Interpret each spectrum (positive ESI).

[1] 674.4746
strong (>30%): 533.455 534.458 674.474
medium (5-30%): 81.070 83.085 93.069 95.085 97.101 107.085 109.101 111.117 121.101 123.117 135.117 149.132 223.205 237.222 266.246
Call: [M+H]+ of PE 31:2, C36H68NO8P (rule-based lipid annotation). tR 20.5 min.
Peak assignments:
  81.070 C6H9+
  83.085 C6H11+
  93.069 C7H9+
  95.085 C7H11+
  97.101 C7H13+
  107.085 C8H11+
  109.101 C8H13+
  111.117 C8H15+
  121.101 C9H13+
  123.117 C9H15+
  135.117 C10H15+
  149.132 C11H17+
  223.205 C15H27O+
  237.222 C16H29O+
  533.455 C34H61O4+
  674.474 C36H69NO8P+ (precursor)

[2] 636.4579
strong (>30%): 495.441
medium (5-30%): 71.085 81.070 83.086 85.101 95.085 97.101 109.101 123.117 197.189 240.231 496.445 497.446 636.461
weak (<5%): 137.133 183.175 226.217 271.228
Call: Level 3: PE 28:0 | C33H66NO8P | [M+H]+. tR 20.5 min.
Peak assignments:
  71.085 C5H11+
  81.070 C6H9+
  83.086 C6H11+
  85.101 C6H13+
  95.085 C7H11+
  97.101 C7H13+
  109.101 C8H13+
  123.117 C9H15+
  226.217 C14H28NO+
  495.441 C31H59O4+
  636.461 C33H67NO8P+ (precursor)

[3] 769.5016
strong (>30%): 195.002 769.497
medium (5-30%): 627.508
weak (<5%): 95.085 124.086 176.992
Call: Best ion formula, uncertain: C40H75NaO10P+. tR 20.6 min.
Peak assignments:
  95.085 C7H11+
  176.992 C3H7NaO5P+
  195.002 C3H9NaO6P+
  769.497 C40H75NaO10P+ (precursor)

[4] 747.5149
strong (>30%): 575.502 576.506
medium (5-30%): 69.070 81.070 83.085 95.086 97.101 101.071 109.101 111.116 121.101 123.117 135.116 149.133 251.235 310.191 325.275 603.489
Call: Best ion formula, uncertain: C40H76O10P+. tR 20.6 min.
Peak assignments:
  69.070 C5H9+
  81.070 C6H9+
  83.085 C6H11+
  95.086 C7H11+
  97.101 C7H13+
  109.101 C8H13+
  111.116 C8H15+
  121.101 C9H13+
  123.117 C9H15+
  135.116 C10H15+
  149.133 C11H17+
  325.275 C20H37O3+
  575.502 C37H67O4+
  603.489 C38H68O3P+

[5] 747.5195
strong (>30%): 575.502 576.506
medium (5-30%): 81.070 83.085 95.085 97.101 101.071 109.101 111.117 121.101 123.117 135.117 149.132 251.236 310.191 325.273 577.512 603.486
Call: Best ion formula, uncertain: C40H76O10P+. tR 20.7 min.
Peak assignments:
  81.070 C6H9+
  83.085 C6H11+
  95.085 C7H11+
  97.101 C7H13+
  109.101 C8H13+
  111.117 C8H15+
  121.101 C9H13+
  123.117 C9H15+
  135.117 C10H15+
  149.132 C11H17+
  251.236 C17H31O+
  325.273 C20H37O3+
  575.502 C37H67O4+

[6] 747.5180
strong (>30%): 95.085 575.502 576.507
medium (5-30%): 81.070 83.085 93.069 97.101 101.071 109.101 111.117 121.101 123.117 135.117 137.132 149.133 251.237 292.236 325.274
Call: Best ion formula, uncertain: C40H76O10P+. tR 20.7 min.
Peak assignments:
  81.070 C6H9+
  83.085 C6H11+
  93.069 C7H9+
  95.085 C7H11+
  97.101 C7H13+
  109.101 C8H13+
  111.117 C8H15+
  121.101 C9H13+
  123.117 C9H15+
  135.117 C10H15+
  137.132 C10H17+
  149.133 C11H17+
  251.237 C17H31O+
  325.274 C20H37O3+
  575.502 C37H67O4+

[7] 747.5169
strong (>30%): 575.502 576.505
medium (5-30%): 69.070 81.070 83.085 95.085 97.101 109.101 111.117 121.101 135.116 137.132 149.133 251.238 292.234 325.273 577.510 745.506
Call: Best ion formula, uncertain: C40H76O10P+. tR 20.7 min.
Peak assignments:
  69.070 C5H9+
  81.070 C6H9+
  83.085 C6H11+
  95.085 C7H11+
  97.101 C7H13+
  109.101 C8H13+
  111.117 C8H15+
  121.101 C9H13+
  135.116 C10H15+
  137.132 C10H17+
  149.133 C11H17+
  251.238 C17H31O+
  325.273 C20H37O3+
  575.502 C37H67O4+

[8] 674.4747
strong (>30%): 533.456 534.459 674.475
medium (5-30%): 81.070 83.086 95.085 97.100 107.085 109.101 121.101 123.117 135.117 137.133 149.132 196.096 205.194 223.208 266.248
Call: Level 3: PE 31:2 | C36H68NO8P | [M+H]+. tR 20.8 min.
Peak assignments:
  81.070 C6H9+
  83.086 C6H11+
  95.085 C7H11+
  97.100 C7H13+
  107.085 C8H11+
  109.101 C8H13+
  121.101 C9H13+
  123.117 C9H15+
  135.117 C10H15+
  137.133 C10H17+
  149.132 C11H17+
  196.096 C10H14NO3+
  266.248 C17H32NO+
  533.456 C34H61O4+
  674.475 C36H69NO8P+ (precursor)

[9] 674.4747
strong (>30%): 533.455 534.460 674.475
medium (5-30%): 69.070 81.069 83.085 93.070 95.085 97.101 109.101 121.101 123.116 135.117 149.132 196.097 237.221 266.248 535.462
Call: [M+H]+ of PE 31:2, C36H68NO8P (rule-based lipid annotation). Sum composition; the individual chains are not resolved. tR 20.8 min.
Peak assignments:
  69.070 C5H9+
  81.069 C6H9+
  83.085 C6H11+
  93.070 C7H9+
  95.085 C7H11+
  97.101 C7H13+
  109.101 C8H13+
  121.101 C9H13+
  123.116 C9H15+
  135.117 C10H15+
  149.132 C11H17+
  196.097 C10H14NO3+
  237.221 C16H29O+
  266.248 C17H32NO+
  533.455 C34H61O4+
  674.475 C36H69NO8P+ (precursor)

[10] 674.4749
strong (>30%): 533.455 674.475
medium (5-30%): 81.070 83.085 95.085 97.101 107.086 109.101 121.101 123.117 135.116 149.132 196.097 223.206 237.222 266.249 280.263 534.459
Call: phosphatidylethanolamine; PE 31:2; C36H68NO8P; [M+H]+. tR 20.8 min.
Peak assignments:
  81.070 C6H9+
  83.085 C6H11+
  95.085 C7H11+
  97.101 C7H13+
  107.086 C8H11+
  109.101 C8H13+
  121.101 C9H13+
  123.117 C9H15+
  135.116 C10H15+
  149.132 C11H17+
  196.097 C10H14NO3+
  223.206 C15H27O+
  237.222 C16H29O+
  280.263 C18H34NO+
  533.455 C34H61O4+
  674.475 C36H69NO8P+ (precursor)

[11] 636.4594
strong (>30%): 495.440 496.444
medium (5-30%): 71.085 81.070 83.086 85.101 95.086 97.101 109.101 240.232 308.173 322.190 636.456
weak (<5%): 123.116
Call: [M+H]+ of PE 28:0, C33H66NO8P (rule-based lipid annotation). tR 20.8 min.
Peak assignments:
  71.085 C5H11+
  81.070 C6H9+
  83.086 C6H11+
  85.101 C6H13+
  95.086 C7H11+
  97.101 C7H13+
  109.101 C8H13+
  123.116 C9H15+
  240.232 C15H30NO+
  495.440 C31H59O4+
  636.456 C33H67NO8P+ (precursor)

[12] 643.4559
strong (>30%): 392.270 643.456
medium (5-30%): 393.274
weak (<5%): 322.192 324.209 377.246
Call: No annotation. tR 21.9 min.

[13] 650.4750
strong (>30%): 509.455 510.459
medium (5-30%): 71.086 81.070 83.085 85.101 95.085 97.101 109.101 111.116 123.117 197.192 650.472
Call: [M+H]+ of PE 29:0, C34H68NO8P (rule-based lipid annotation). Only the total of carbons and double bonds is known. tR 23.1 min.
Peak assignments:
  71.086 C5H11+
  81.070 C6H9+
  83.085 C6H11+
  85.101 C6H13+
  95.085 C7H11+
  97.101 C7H13+
  109.101 C8H13+
  123.117 C9H15+
  509.455 C32H61O4+
  650.472 C34H69NO8P+ (precursor)

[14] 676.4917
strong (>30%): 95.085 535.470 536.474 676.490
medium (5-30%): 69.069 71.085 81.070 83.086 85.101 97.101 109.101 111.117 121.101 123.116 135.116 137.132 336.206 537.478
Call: Lipid: PE 31:1 (C36H70NO8P, [M+H]+). Only the total of carbons and double bonds is known. tR 23.2 min.
Peak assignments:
  69.069 C5H9+
  71.085 C5H11+
  81.070 C6H9+
  83.086 C6H11+
  85.101 C6H13+
  95.085 C7H11+
  97.101 C7H13+
  109.101 C8H13+
  111.117 C8H15+
  121.101 C9H13+
  123.116 C9H15+
  135.116 C10H15+
  137.132 C10H17+
  535.470 C34H63O4+
  676.490 C36H71NO8P+ (precursor)

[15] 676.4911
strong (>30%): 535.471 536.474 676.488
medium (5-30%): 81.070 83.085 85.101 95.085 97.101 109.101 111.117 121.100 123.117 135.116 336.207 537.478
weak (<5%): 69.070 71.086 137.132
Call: Fragments are those of a phosphatidylethanolamine. Mass fits PE 31:1, C36H70NO8P, as [M+H]+. tR 23.2 min.
Peak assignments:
  69.070 C5H9+
  71.086 C5H11+
  81.070 C6H9+
  83.085 C6H11+
  85.101 C6H13+
  95.085 C7H11+
  97.101 C7H13+
  109.101 C8H13+
  111.117 C8H15+
  121.100 C9H13+
  123.117 C9H15+
  135.116 C10H15+
  137.132 C10H17+
  535.471 C34H63O4+
  676.488 C36H71NO8P+ (precursor)

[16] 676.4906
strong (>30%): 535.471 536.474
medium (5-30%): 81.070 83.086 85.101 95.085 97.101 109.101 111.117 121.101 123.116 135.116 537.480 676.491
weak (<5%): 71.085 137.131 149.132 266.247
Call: Lipid: PE 31:1 (C36H70NO8P, [M+H]+). tR 23.2 min.
Peak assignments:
  71.085 C5H11+
  81.070 C6H9+
  83.086 C6H11+
  85.101 C6H13+
  95.085 C7H11+
  97.101 C7H13+
  109.101 C8H13+
  111.117 C8H15+
  121.101 C9H13+
  123.116 C9H15+
  135.116 C10H15+
  149.132 C11H17+
  535.471 C34H63O4+
  676.491 C36H71NO8P+ (precursor)

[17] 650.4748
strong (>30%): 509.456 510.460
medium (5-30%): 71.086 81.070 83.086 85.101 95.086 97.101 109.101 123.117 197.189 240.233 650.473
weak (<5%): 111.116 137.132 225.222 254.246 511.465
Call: [M+H]+ of PE 29:0, C34H68NO8P (rule-based lipid annotation). Only the total of carbons and double bonds is known. tR 23.4 min.
Peak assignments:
  71.086 C5H11+
  81.070 C6H9+
  83.086 C6H11+
  85.101 C6H13+
  95.086 C7H11+
  97.101 C7H13+
  109.101 C8H13+
  111.116 C8H15+
  123.117 C9H15+
  137.132 C10H17+
  197.189 C13H25O+
  240.233 C15H30NO+
  509.456 C32H61O4+
  650.473 C34H69NO8P+ (precursor)

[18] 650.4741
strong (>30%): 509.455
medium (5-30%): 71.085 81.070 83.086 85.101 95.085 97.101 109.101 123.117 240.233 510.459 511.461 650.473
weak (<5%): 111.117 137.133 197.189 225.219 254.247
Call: phosphatidylethanolamine; PE 29:0; C34H68NO8P; [M+H]+. tR 23.4 min.
Peak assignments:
  71.085 C5H11+
  81.070 C6H9+
  83.086 C6H11+
  85.101 C6H13+
  95.085 C7H11+
  97.101 C7H13+
  109.101 C8H13+
  123.117 C9H15+
  240.233 C15H30NO+
  509.455 C32H61O4+
  650.473 C34H69NO8P+ (precursor)

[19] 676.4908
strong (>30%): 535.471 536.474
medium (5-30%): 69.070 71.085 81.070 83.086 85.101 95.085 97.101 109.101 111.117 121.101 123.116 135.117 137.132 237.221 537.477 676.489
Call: Level 3: PE 31:1 | C36H70NO8P | [M+H]+. tR 23.4 min.
Peak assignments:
  69.070 C5H9+
  71.085 C5H11+
  81.070 C6H9+
  83.086 C6H11+
  85.101 C6H13+
  95.085 C7H11+
  97.101 C7H13+
  109.101 C8H13+
  111.117 C8H15+
  121.101 C9H13+
  123.116 C9H15+
  135.117 C10H15+
  137.132 C10H17+
  237.221 C16H29O+
  535.471 C34H63O4+
  676.489 C36H71NO8P+ (precursor)

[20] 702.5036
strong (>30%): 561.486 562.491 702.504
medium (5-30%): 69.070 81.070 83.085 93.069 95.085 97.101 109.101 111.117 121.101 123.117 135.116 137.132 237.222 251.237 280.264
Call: Fragments are those of a phosphatidylethanolamine. Mass fits PE 33:2, C38H72NO8P, as [M+H]+. tR 23.5 min.
Peak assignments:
  69.070 C5H9+
  81.070 C6H9+
  83.085 C6H11+
  93.069 C7H9+
  95.085 C7H11+
  97.101 C7H13+
  109.101 C8H13+
  111.117 C8H15+
  121.101 C9H13+
  123.117 C9H15+
  135.116 C10H15+
  137.132 C10H17+
  251.237 C17H31O+
  561.486 C36H65O4+
  702.504 C38H73NO8P+ (precursor)

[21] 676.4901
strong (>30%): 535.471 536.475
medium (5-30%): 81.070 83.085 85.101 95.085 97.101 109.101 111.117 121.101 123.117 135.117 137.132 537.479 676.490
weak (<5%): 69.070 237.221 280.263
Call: Fragments are those of a phosphatidylethanolamine. Mass fits PE 31:1, C36H70NO8P, as [M+H]+. tR 23.5 min.
Peak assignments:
  81.070 C6H9+
  83.085 C6H11+
  85.101 C6H13+
  95.085 C7H11+
  97.101 C7H13+
  109.101 C8H13+
  111.117 C8H15+
  121.101 C9H13+
  123.117 C9H15+
  135.117 C10H15+
  137.132 C10H17+
  237.221 C16H29O+
  280.263 C18H34NO+
  535.471 C34H63O4+
  676.490 C36H71NO8P+ (precursor)

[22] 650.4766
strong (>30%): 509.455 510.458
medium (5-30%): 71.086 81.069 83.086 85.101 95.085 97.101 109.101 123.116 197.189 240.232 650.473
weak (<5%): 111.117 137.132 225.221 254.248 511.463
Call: Fragments are those of a phosphatidylethanolamine. Mass fits PE 29:0, C34H68NO8P, as [M+H]+. tR 23.6 min.
Peak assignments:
  71.086 C5H11+
  81.069 C6H9+
  83.086 C6H11+
  85.101 C6H13+
  95.085 C7H11+
  97.101 C7H13+
  109.101 C8H13+
  123.116 C9H15+
  137.132 C10H17+
  197.189 C13H25O+
  240.232 C15H30NO+
  254.248 C16H32NO+
  509.455 C32H61O4+
  650.473 C34H69NO8P+ (precursor)

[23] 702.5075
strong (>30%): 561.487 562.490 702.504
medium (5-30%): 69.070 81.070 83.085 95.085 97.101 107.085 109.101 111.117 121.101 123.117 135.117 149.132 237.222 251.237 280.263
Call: Lipid: PE 33:2 (C38H72NO8P, [M+H]+). tR 23.6 min.
Peak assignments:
  69.070 C5H9+
  81.070 C6H9+
  83.085 C6H11+
  95.085 C7H11+
  97.101 C7H13+
  107.085 C8H11+
  109.101 C8H13+
  111.117 C8H15+
  121.101 C9H13+
  123.117 C9H15+
  135.117 C10H15+
  149.132 C11H17+
  237.222 C16H29O+
  251.237 C17H31O+
  280.263 C18H34NO+
  561.487 C36H65O4+
  702.504 C38H73NO8P+ (precursor)

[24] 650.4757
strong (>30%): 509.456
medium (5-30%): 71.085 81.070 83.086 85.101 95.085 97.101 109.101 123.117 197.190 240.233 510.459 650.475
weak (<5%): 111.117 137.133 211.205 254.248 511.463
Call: Fragments are those of a phosphatidylethanolamine. Mass fits PE 29:0, C34H68NO8P, as [M+H]+. tR 23.6 min.
Peak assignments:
  71.085 C5H11+
  81.070 C6H9+
  83.086 C6H11+
  85.101 C6H13+
  95.085 C7H11+
  97.101 C7H13+
  109.101 C8H13+
  123.117 C9H15+
  197.190 C13H25O+
  240.233 C15H30NO+
  509.456 C32H61O4+
  650.475 C34H69NO8P+ (precursor)

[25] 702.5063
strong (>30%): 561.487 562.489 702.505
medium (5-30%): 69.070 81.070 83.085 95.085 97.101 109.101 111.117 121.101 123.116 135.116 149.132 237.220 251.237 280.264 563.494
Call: Fragments are those of a phosphatidylethanolamine. Mass fits PE 33:2, C38H72NO8P, as [M+H]+. tR 23.6 min.
Peak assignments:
  69.070 C5H9+
  81.070 C6H9+
  83.085 C6H11+
  95.085 C7H11+
  97.101 C7H13+
  109.101 C8H13+
  111.117 C8H15+
  121.101 C9H13+
  123.116 C9H15+
  135.116 C10H15+
  149.132 C11H17+
  237.220 C16H29O+
  251.237 C17H31O+
  280.264 C18H34NO+
  561.487 C36H65O4+
  702.505 C38H73NO8P+ (precursor)

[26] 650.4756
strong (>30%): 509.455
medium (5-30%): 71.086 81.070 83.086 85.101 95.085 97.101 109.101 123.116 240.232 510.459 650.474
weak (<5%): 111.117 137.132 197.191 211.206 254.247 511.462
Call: phosphatidylethanolamine; PE 29:0; C34H68NO8P; [M+H]+. tR 23.6 min.
Peak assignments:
  71.086 C5H11+
  81.070 C6H9+
  83.086 C6H11+
  85.101 C6H13+
  95.085 C7H11+
  97.101 C7H13+
  109.101 C8H13+
  123.116 C9H15+
  197.191 C13H25O+
  240.232 C15H30NO+
  254.247 C16H32NO+
  509.455 C32H61O4+
  650.474 C34H69NO8P+ (precursor)

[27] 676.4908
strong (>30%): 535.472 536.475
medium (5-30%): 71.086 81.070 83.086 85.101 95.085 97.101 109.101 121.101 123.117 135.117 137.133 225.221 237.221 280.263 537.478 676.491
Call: Lipid: PE 31:1 (C36H70NO8P, [M+H]+). tR 23.7 min.
Peak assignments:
  71.086 C5H11+
  81.070 C6H9+
  83.086 C6H11+
  85.101 C6H13+
  95.085 C7H11+
  97.101 C7H13+
  109.101 C8H13+
  121.101 C9H13+
  123.117 C9H15+
  135.117 C10H15+
  137.133 C10H17+
  225.221 C15H29O+
  237.221 C16H29O+
  280.263 C18H34NO+
  535.472 C34H63O4+
  676.491 C36H71NO8P+ (precursor)

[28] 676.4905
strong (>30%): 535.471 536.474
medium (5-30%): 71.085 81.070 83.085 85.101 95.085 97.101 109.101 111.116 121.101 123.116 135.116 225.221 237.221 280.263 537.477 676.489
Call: Fragments are those of a phosphatidylethanolamine. Mass fits PE 31:1, C36H70NO8P, as [M+H]+. Sum composition; the individual chains are not resolved. tR 23.7 min.
Peak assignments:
  71.085 C5H11+
  81.070 C6H9+
  83.085 C6H11+
  85.101 C6H13+
  95.085 C7H11+
  97.101 C7H13+
  109.101 C8H13+
  111.116 C8H15+
  121.101 C9H13+
  123.116 C9H15+
  135.116 C10H15+
  225.221 C15H29O+
  237.221 C16H29O+
  280.263 C18H34NO+
  535.471 C34H63O4+
  676.489 C36H71NO8P+ (precursor)

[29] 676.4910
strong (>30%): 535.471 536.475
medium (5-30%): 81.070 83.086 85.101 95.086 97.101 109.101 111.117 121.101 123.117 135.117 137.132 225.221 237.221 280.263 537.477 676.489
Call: PE 31:1, C36H70NO8P, [M+H]+; phosphatidylethanolamine by its class-specific fragments. tR 23.7 min.
Peak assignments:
  81.070 C6H9+
  83.086 C6H11+
  85.101 C6H13+
  95.086 C7H11+
  97.101 C7H13+
  109.101 C8H13+
  111.117 C8H15+
  121.101 C9H13+
  123.117 C9H15+
  135.117 C10H15+
  137.132 C10H17+
  225.221 C15H29O+
  237.221 C16H29O+
  280.263 C18H34NO+
  535.471 C34H63O4+
  676.489 C36H71NO8P+ (precursor)

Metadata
Organism: Pseudoalteromonas
Instrument: impact II
Study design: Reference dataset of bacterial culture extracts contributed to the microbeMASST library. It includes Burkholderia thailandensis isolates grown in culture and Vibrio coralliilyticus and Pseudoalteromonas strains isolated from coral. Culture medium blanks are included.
This injection: extract: dried (lyophilized) material; material: bacterial culture from coral isolate
MassIVE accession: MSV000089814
